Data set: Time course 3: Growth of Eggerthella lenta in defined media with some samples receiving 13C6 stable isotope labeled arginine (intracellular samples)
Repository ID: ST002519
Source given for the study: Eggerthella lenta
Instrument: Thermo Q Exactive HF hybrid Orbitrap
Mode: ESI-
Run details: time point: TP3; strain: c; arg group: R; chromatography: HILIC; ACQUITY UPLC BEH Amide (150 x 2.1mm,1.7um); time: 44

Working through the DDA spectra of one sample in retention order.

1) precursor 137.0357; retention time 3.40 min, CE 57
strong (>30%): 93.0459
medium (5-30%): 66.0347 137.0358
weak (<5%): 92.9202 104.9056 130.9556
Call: Likely formula C6H6N2O2 ([M-H]-, ion C6H5N2O2-). Confidence 0.98.
Annotated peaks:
- 66.0347 C4H4N-
- 93.0459 C5H5N2-
- 137.0358 precursor
Ranked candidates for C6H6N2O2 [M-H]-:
- Urocanic acid, O=C(O)C=Cc1cnc[nH]1: 12%
- 2-aminonicotinic acid, Nc1ncccc1C(=O)O: 6%
- 2-(2H-pyrimidin-5-ylidene)acetic acid, O=C(O)C=C1C=NCN=C1: 5%
- 1H-1,4-diazepine-2-carboxylic acid, O=C(O)C1=CN=CC=CN1: 4%
- something else: 73%

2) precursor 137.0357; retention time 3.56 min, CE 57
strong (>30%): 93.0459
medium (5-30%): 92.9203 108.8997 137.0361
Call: Likely formula C6H6N2O2 ([M-H]-, ion C6H5N2O2-). Confidence 0.96.
Annotated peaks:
- 93.0459 C5H5N2-
- 137.0361 precursor

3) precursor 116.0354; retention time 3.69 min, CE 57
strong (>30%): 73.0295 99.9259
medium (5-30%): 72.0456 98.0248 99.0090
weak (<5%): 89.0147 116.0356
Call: Composition C4H6NO3-; not identified further. Confidence 1.00.
Annotated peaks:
- 72.0456 C3H6NO-
- 73.0295 C3H5O2-
- 98.0248 C4H4NO2-
- 99.0090 C4H3O3-
- 116.0356 precursor

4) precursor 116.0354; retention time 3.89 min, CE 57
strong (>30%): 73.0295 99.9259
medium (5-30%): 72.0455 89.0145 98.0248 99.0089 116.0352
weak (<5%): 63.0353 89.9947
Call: Composition C4H6NO3-; not identified further. Confidence 1.00.
Annotated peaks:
- 72.0455 C3H6NO-
- 73.0295 C3H5O2-
- 98.0248 C4H4NO2-
- 99.0089 C4H3O3-
- 116.0352 precursor

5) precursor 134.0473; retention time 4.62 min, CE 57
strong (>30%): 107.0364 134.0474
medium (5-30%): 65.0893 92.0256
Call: Composition C5H4N5-; not identified further. Confidence 1.00.
Annotated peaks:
- 92.0256 C4H2N3-
- 107.0364 C4H3N4-
- 134.0474 precursor
